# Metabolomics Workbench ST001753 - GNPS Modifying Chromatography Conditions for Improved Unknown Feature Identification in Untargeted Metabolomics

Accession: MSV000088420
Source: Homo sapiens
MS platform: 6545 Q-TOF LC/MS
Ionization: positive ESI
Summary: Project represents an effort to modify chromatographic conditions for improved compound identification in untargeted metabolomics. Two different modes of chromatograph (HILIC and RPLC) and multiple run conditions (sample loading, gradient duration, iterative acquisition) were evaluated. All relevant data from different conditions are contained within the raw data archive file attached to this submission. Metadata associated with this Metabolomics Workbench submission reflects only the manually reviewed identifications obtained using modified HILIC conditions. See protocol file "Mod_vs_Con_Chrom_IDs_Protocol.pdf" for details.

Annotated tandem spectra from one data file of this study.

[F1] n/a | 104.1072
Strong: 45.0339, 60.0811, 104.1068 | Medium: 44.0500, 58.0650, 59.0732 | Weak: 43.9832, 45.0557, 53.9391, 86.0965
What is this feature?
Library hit: Choline; C5H14NO; [M]+; C[N+](C)(C)CCO.
Assigned peaks: 44.0500 C2H6N+ (loss of C3H8O); 45.0339 C2H5O+ (loss of C3H9N); 58.0650 C3H8N+ dimethyliminium; 60.0811 C3H10N+ protonated trimethylamine; 104.1068 C5H14NO+ (precursor)

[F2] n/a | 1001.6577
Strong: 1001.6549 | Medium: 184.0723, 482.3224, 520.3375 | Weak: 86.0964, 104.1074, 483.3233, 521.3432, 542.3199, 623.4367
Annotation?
No annotation.

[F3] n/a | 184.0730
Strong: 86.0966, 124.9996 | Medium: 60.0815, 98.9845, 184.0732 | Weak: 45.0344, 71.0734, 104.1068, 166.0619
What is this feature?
The ion is C5H15NO4P+.
Assigned peaks: 45.0344 C2H5O+; 60.0815 C3H10N+; 86.0966 C5H12N+ (loss of H3PO4); 98.9845 H4O4P+ (loss of C5H11N); 104.1068 C5H14NO+ (loss of HPO3); 124.9996 C2H6O4P+ (loss of C3H9N); 184.0732 C5H15NO4P+ (precursor)

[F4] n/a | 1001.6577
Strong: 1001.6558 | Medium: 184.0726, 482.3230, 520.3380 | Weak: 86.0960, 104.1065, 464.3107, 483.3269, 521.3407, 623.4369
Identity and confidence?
Unassigned.

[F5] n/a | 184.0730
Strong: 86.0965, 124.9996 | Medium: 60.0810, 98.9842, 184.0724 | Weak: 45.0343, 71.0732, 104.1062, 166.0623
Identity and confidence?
The ion is C5H15NO4P+.
Assigned peaks: 45.0343 C2H5O+; 60.0810 C3H10N+; 86.0965 C5H12N+ (loss of H3PO4); 98.9842 H4O4P+ (loss of C5H11N); 104.1062 C5H14NO+ (loss of HPO3); 124.9996 C2H6O4P+ (loss of C3H9N); 166.0623 C5H13NO3P+ (loss of H2O); 184.0724 C5H15NO4P+ (precursor)

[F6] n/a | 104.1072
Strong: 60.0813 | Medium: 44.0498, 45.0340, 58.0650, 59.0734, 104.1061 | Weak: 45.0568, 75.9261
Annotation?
Level 2: Choline | C5H14NO | [M]+ | C[N+](C)(C)CCO.
Assigned peaks: 44.0498 C2H6N+ (loss of C3H8O); 45.0340 C2H5O+ (loss of C3H9N); 58.0650 C3H8N+ dimethyliminium; 60.0813 C3H10N+ protonated trimethylamine; 104.1061 C5H14NO+ (precursor)

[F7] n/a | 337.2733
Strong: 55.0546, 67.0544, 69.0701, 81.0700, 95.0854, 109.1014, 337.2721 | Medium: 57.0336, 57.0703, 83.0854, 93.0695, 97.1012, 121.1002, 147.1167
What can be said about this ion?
The ion is C21H37O3+.
Assigned peaks: 55.0546 C4H7+; 57.0336 C3H5O+; 57.0703 C4H9+; 67.0544 C5H7+; 69.0701 C5H9+; 81.0700 C6H9+; 83.0854 C6H11+; 93.0695 C7H9+; 95.0854 C7H11+; 97.1012 C7H13+; 109.1014 C8H13+; 121.1002 C9H13+; 147.1167 C11H15+; 337.2721 C21H37O3+ (precursor)

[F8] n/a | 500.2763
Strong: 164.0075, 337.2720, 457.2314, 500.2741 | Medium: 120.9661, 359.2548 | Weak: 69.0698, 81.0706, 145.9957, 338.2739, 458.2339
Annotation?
Lipid LPE 18:2 (C23H44NO7P, [M+Na]+); chains and positions are not fixed.
Assigned peaks: 164.0075 C2H8NNaO4P+; 359.2548 C21H36NaO3+; 457.2314 C21H39NaO7P+ (loss of C2H5N); 500.2741 C23H44NNaO7P+ (precursor)

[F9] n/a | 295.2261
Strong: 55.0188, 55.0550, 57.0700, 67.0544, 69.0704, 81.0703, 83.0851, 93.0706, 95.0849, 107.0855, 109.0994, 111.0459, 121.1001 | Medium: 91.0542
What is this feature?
The ion is C18H31O3+.
Assigned peaks: 55.0550 C4H7+; 57.0700 C4H9+; 67.0544 C5H7+; 69.0704 C5H9+; 81.0703 C6H9+; 83.0851 C6H11+; 91.0542 C7H7+; 93.0706 C7H9+; 95.0849 C7H11+; 107.0855 C8H11+; 121.1001 C9H13+

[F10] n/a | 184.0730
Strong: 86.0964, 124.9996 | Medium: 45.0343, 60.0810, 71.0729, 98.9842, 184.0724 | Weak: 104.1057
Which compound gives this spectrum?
The ion is C5H15NO4P+.
Assigned peaks: 45.0343 C2H5O+; 60.0810 C3H10N+; 86.0964 C5H12N+ (loss of H3PO4); 98.9842 H4O4P+ (loss of C5H11N); 124.9996 C2H6O4P+ (loss of C3H9N); 184.0724 C5H15NO4P+ (precursor)

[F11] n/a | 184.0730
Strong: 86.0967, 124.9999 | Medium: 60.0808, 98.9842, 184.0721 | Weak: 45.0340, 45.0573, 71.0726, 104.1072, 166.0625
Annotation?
The ion is C5H15NO4P+.
Assigned peaks: 45.0340 C2H5O+; 60.0808 C3H10N+; 86.0967 C5H12N+ (loss of H3PO4); 98.9842 H4O4P+ (loss of C5H11N); 104.1072 C5H14NO+ (loss of HPO3); 124.9999 C2H6O4P+ (loss of C3H9N); 166.0625 C5H13NO3P+ (loss of H2O); 184.0721 C5H15NO4P+ (precursor)

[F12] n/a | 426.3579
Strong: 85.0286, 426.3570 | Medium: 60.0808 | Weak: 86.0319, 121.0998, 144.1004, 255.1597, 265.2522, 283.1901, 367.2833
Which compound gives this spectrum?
The ion is C25H48NO4+. Class: Fatty Acyls.
Assigned peaks: 60.0808 C3H10N+; 85.0286 C4H5O2+; 265.2522 C18H33O+; 367.2833 C22H39O4+ (loss of C3H9N); 426.3570 C25H48NO4+ (precursor)

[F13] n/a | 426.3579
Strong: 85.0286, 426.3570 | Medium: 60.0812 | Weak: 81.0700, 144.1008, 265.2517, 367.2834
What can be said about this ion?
The ion is C25H48NO4+. Class: Fatty Acyls.
Assigned peaks: 60.0812 C3H10N+; 81.0700 C6H9+; 85.0286 C4H5O2+; 265.2517 C18H33O+; 367.2834 C22H39O4+ (loss of C3H9N); 426.3570 C25H48NO4+ (precursor)

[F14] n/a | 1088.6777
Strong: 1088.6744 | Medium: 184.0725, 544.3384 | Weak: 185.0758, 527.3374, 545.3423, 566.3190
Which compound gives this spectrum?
Unknown.

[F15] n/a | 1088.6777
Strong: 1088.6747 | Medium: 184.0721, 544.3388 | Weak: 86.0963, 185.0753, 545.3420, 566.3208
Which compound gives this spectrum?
Unknown.

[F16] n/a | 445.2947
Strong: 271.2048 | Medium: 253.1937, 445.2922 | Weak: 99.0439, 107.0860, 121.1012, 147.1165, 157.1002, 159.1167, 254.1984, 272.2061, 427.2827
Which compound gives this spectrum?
C27H41O5+; most likely C27H40O5 as [M+H]+. No structure assigned. Class: Steroids and steroid derivatives.
Assigned peaks: 121.1012 C9H13+; 147.1165 C11H15+; 157.1002 C12H13+; 159.1167 C12H15+; 253.1937 C19H25+; 271.2048 C19H27O+; 445.2922 C27H41O5+ (precursor)

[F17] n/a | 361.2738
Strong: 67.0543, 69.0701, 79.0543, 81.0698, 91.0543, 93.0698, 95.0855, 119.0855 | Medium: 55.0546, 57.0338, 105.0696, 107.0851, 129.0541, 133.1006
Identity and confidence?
The ion is C23H37O3+.
Assigned peaks: 55.0546 C4H7+; 57.0338 C3H5O+; 67.0543 C5H7+; 69.0701 C5H9+; 79.0543 C6H7+; 81.0698 C6H9+; 91.0543 C7H7+; 93.0698 C7H9+; 95.0855 C7H11+; 105.0696 C8H9+; 107.0851 C8H11+; 119.0855 C9H11+; 129.0541 C6H9O3+; 133.1006 C10H13+

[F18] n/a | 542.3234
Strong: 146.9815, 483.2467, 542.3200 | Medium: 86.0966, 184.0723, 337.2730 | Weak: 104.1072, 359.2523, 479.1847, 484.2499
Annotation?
C26H50NNaO7P+; most likely C26H50NO7P as [M+Na]+. No structure assigned. Class: Glycerophospholipids.
Assigned peaks: 86.0966 C5H12N+; 104.1072 C5H14NO+; 146.9815 C2H5NaO4P+; 337.2730 C21H37O3+; 483.2467 C23H41NaO7P+ (loss of C3H9N); 542.3200 C26H50NNaO7P+ (precursor)

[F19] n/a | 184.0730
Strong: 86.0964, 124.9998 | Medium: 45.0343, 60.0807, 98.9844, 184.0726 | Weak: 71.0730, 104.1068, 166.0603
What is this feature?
The ion is C5H15NO4P+.
Assigned peaks: 45.0343 C2H5O+; 60.0807 C3H10N+; 86.0964 C5H12N+ (loss of H3PO4); 98.9844 H4O4P+ (loss of C5H11N); 104.1068 C5H14NO+ (loss of HPO3); 124.9998 C2H6O4P+ (loss of C3H9N); 184.0726 C5H15NO4P+ (precursor)

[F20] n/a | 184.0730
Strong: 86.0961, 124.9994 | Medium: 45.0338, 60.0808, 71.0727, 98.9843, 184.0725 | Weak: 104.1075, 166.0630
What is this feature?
The ion is C5H15NO4P+.
Assigned peaks: 45.0338 C2H5O+; 60.0808 C3H10N+; 86.0961 C5H12N+ (loss of H3PO4); 98.9843 H4O4P+ (loss of C5H11N); 104.1075 C5H14NO+ (loss of HPO3); 124.9994 C2H6O4P+ (loss of C3H9N); 166.0630 C5H13NO3P+ (loss of H2O); 184.0725 C5H15NO4P+ (precursor)

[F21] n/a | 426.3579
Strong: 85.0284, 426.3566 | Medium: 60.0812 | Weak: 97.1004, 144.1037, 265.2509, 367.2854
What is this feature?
The ion is C25H48NO4+. Class: Fatty Acyls.
Assigned peaks: 60.0812 C3H10N+; 85.0284 C4H5O2+; 97.1004 C7H13+; 265.2509 C18H33O+; 426.3566 C25H48NO4+ (precursor)

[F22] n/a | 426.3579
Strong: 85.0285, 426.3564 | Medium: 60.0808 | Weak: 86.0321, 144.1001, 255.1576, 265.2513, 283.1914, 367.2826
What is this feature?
The ion is C25H48NO4+. Class: Fatty Acyls.
Assigned peaks: 60.0808 C3H10N+; 85.0285 C4H5O2+; 255.1576 C14H23O4+; 265.2513 C18H33O+; 367.2826 C22H39O4+ (loss of C3H9N); 426.3564 C25H48NO4+ (precursor)

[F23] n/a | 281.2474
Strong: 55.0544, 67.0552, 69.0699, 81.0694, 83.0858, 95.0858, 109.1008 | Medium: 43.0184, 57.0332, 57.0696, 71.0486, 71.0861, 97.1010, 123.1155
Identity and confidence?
The ion is C18H33O2+. Class: Fatty Acyls.
Assigned peaks: 43.0184 C2H3O+; 55.0544 C4H7+; 57.0332 C3H5O+; 57.0696 C4H9+; 69.0699 C5H9+; 71.0486 C4H7O+; 71.0861 C5H11+; 81.0694 C6H9+; 83.0858 C6H11+; 95.0858 C7H11+; 97.1010 C7H13+; 109.1008 C8H13+

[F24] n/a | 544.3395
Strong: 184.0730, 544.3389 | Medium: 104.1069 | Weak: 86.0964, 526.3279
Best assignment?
Level 3: LPC 20:4 | C28H50NO7P | [M+H]+.
Assigned peaks: 104.1069 C5H14NO+; 184.0730 C5H15NO4P+; 526.3279 C28H49NO6P+ (loss of H2O); 544.3389 C28H51NO7P+ (precursor)

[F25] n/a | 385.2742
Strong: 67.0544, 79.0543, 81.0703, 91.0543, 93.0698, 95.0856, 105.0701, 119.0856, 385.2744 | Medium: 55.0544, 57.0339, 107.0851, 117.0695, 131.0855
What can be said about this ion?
The ion is C25H37O3+.
Assigned peaks: 55.0544 C4H7+; 57.0339 C3H5O+; 67.0544 C5H7+; 79.0543 C6H7+; 81.0703 C6H9+; 91.0543 C7H7+; 93.0698 C7H9+; 95.0856 C7H11+; 105.0701 C8H9+; 107.0851 C8H11+; 117.0695 C9H9+; 119.0856 C9H11+; 131.0855 C10H11+; 385.2744 C25H37O3+ (precursor)

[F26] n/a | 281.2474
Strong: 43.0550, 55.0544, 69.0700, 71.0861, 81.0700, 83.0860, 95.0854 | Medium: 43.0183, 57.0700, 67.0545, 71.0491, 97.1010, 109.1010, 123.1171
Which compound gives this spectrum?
The ion is C18H33O2+. Class: Fatty Acyls.
Assigned peaks: 43.0183 C2H3O+; 43.0550 C3H7+; 55.0544 C4H7+; 57.0700 C4H9+; 67.0545 C5H7+; 69.0700 C5H9+; 71.0491 C4H7O+; 71.0861 C5H11+; 81.0700 C6H9+; 83.0860 C6H11+; 95.0854 C7H11+; 97.1010 C7H13+; 109.1010 C8H13+; 123.1171 C9H15+

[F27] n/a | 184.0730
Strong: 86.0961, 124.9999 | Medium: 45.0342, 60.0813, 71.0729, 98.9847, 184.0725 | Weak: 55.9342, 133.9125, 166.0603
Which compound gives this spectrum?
The ion is C5H15NO4P+.
Assigned peaks: 45.0342 C2H5O+; 60.0813 C3H10N+; 86.0961 C5H12N+ (loss of H3PO4); 98.9847 H4O4P+ (loss of C5H11N); 124.9999 C2H6O4P+ (loss of C3H9N); 184.0725 C5H15NO4P+ (precursor)

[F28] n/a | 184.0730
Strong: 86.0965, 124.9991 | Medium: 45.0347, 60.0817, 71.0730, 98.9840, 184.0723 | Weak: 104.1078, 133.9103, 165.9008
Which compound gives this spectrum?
The ion is C5H15NO4P+.
Assigned peaks: 86.0965 C5H12N+ (loss of H3PO4); 98.9840 H4O4P+ (loss of C5H11N); 124.9991 C2H6O4P+ (loss of C3H9N); 184.0723 C5H15NO4P+ (precursor)

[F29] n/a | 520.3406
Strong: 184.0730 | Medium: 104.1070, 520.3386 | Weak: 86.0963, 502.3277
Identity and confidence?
Lipid: LPC 18:2 (C26H50NO7P, [M+H]+).
Assigned peaks: 86.0963 C5H12N+; 104.1070 C5H14NO+; 184.0730 C5H15NO4P+; 502.3277 C26H49NO6P+ (loss of H2O); 520.3386 C26H51NO7P+ (precursor)

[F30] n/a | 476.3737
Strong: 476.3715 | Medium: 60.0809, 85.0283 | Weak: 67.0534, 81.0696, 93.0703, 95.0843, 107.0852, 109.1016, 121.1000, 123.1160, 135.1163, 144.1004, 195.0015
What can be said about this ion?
The ion is C29H50NO4+. Class: Fatty Acyls.
Assigned peaks: 60.0809 C3H10N+; 67.0534 C5H7+; 81.0696 C6H9+; 85.0283 C4H5O2+; 93.0703 C7H9+; 95.0843 C7H11+; 107.0852 C8H11+; 109.1016 C8H13+; 121.1000 C9H13+; 123.1160 C9H15+; 135.1163 C10H15+; 476.3715 C29H50NO4+ (precursor)

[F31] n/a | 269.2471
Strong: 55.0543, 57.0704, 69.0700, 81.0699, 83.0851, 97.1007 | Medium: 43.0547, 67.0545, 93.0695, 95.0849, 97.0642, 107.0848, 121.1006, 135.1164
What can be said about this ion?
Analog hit: MG 16:1 | [M+H-H2O]+ | delta -42.0106 | -C2H2O. (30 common, 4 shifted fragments) Ion formula C17H33O2+. Treat the relationship as a lead only.
Assigned peaks: 43.0547 C3H7+; 55.0543 C4H7+; 57.0704 C4H9+; 67.0545 C5H7+; 69.0700 C5H9+; 81.0699 C6H9+; 83.0851 C6H11+; 93.0695 C7H9+; 95.0849 C7H11+; 97.0642 C6H9O+; 97.1007 C7H13+; 107.0848 C8H11+; 121.1006 C9H13+; 135.1164 C10H15+

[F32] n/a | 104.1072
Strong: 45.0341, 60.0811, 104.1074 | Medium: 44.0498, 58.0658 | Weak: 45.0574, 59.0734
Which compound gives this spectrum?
Choline, C5H14NO, [M]+, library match (level 2). SMILES C(O)C[N+](C)(C)C.
Assigned peaks: 44.0498 C2H6N+ (loss of C3H8O); 45.0341 C2H5O+ (loss of C3H9N); 58.0658 C3H8N+ dimethyliminium; 60.0811 C3H10N+ protonated trimethylamine; 104.1074 C5H14NO+ (precursor)

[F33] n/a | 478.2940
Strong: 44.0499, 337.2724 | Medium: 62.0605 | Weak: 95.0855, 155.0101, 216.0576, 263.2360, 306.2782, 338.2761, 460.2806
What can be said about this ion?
LPE 18:2, C23H44NO7P, [M+H]+; lysophosphatidylethanolamine by its class-specific fragments.
Assigned peaks: 44.0499 C2H6N+; 62.0605 C2H8NO+; 155.0101 C3H8O5P+; 263.2360 C18H31O+; 306.2782 C20H36NO+; 337.2724 C21H37O3+
